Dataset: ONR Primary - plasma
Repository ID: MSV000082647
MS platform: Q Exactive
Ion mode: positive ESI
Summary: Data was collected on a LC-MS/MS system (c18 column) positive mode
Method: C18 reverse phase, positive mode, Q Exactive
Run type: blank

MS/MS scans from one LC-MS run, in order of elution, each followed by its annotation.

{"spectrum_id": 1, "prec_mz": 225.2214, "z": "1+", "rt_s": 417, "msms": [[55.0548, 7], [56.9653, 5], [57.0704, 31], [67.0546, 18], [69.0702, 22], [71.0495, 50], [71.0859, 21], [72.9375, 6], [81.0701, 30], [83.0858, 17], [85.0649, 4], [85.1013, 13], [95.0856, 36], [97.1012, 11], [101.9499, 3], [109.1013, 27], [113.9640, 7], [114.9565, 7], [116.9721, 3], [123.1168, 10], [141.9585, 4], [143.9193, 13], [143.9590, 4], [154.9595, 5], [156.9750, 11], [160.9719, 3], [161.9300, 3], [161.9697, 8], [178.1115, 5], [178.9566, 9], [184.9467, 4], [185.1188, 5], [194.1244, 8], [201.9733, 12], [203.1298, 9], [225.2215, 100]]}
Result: Composition C15H29O+; not identified further. (p = 1.00).
Assigned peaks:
- 55.0548 = C4H7+
- 57.0704 = C4H9+
- 67.0546 = C5H7+
- 69.0702 = C5H9+
- 71.0495 = C4H7O+
- 71.0859 = C5H11+
- 81.0701 = C6H9+
- 83.0858 = C6H11+
- 85.0649 = C5H9O+
- 85.1013 = C6H13+
- 95.0856 = C7H11+
- 97.1012 = C7H13+
- 109.1013 = C8H13+
- 123.1168 = C9H15+
- 225.2215 = precursor

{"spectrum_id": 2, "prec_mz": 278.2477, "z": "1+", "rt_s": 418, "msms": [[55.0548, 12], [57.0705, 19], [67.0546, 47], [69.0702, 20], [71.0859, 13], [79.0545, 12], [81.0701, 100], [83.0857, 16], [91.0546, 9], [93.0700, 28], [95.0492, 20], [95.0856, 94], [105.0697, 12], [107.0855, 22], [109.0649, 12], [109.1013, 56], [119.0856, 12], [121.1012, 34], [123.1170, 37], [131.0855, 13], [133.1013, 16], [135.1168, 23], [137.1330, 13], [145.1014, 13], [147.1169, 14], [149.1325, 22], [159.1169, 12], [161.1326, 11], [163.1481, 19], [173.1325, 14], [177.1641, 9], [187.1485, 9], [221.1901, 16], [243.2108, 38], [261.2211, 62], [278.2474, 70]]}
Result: Composition C18H32NO+; not identified further. (p = 0.96).
Assigned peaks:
- 55.0548 = C4H7+
- 57.0705 = C4H9+
- 67.0546 = C5H7+
- 69.0702 = C5H9+
- 71.0859 = C5H11+
- 79.0545 = C6H7+
- 81.0701 = C6H9+
- 83.0857 = C6H11+
- 91.0546 = C7H7+
- 93.0700 = C7H9+
- 95.0492 = C6H7O+
- 95.0856 = C7H11+
- 105.0697 = C8H9+
- 107.0855 = C8H11+
- 109.0649 = C7H9O+
- 109.1013 = C8H13+
- 119.0856 = C9H11+
- 121.1012 = C9H13+
- 123.1170 = C9H15+
- 131.0855 = C10H11+
- 133.1013 = C10H13+
- 135.1168 = C10H15+
- 137.1330 = C10H17+
- 145.1014 = C11H13+
- 147.1169 = C11H15+
- 149.1325 = C11H17+
- 161.1326 = C12H17+
- 163.1481 = C12H19+
- 177.1641 = C13H21+
- 221.1901 = C15H25O+ loss of C3H7N
- 243.2108 = C18H27+ loss of H2O + NH3
- 261.2211 = C18H29O+ loss of NH3
- 278.2474 = precursor

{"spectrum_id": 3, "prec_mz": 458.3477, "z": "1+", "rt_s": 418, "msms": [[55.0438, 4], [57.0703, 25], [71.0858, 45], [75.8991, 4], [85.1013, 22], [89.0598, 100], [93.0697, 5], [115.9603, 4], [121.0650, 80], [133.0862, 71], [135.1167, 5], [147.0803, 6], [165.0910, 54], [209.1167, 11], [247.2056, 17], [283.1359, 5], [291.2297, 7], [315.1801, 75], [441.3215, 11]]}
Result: Composition C25H48NO6+; not identified further. (p = 1.00).
Assigned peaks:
- 57.0703 = C4H9+
- 71.0858 = C5H11+
- 85.1013 = C6H13+
- 93.0697 = C7H9+
- 121.0650 = C8H9O+
- 135.1167 = C10H15+
- 147.0803 = C10H11O+
- 165.0910 = C10H13O2+
- 209.1167 = C12H17O3+
- 247.2056 = C17H27O+
- 315.1801 = C16H27O6+
- 441.3215 = C25H45O6+ loss of NH3

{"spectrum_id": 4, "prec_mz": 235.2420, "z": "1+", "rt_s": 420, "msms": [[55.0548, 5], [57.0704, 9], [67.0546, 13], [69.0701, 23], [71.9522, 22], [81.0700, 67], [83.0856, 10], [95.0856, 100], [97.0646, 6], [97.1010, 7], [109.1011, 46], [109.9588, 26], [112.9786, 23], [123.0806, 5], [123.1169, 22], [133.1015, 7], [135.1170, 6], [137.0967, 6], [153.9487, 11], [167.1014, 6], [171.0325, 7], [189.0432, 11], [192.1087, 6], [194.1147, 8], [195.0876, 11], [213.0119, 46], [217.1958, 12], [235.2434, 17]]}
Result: Composition C17H31+; not identified further. (p = 1.00).
Assigned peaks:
- 55.0548 = C4H7+
- 57.0704 = C4H9+
- 67.0546 = C5H7+
- 69.0701 = C5H9+
- 81.0700 = C6H9+
- 83.0856 = C6H11+
- 95.0856 = C7H11+
- 97.1010 = C7H13+
- 109.1011 = C8H13+
- 123.1169 = C9H15+
- 135.1170 = C10H15+
- 235.2434 = precursor

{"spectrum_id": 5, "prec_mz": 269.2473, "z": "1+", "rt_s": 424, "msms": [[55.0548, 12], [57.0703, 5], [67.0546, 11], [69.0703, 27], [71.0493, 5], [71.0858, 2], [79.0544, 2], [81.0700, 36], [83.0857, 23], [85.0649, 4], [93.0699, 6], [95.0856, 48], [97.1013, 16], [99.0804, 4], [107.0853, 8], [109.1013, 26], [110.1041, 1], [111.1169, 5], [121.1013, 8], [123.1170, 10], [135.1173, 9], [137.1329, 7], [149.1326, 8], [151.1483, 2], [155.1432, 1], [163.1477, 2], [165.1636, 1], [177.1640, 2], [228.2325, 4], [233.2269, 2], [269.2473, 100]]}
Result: Composition C17H33O2+; not identified further. (p = 1.00).
Assigned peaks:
- 55.0548 = C4H7+
- 57.0703 = C4H9+
- 67.0546 = C5H7+
- 69.0703 = C5H9+
- 71.0493 = C4H7O+
- 81.0700 = C6H9+
- 83.0857 = C6H11+
- 85.0649 = C5H9O+
- 93.0699 = C7H9+
- 95.0856 = C7H11+
- 97.1013 = C7H13+
- 99.0804 = C6H11O+
- 107.0853 = C8H11+
- 109.1013 = C8H13+
- 111.1169 = C8H15+
- 121.1013 = C9H13+
- 123.1170 = C9H15+
- 135.1173 = C10H15+
- 137.1329 = C10H17+
- 151.1483 = C11H19+
- 269.2473 = precursor
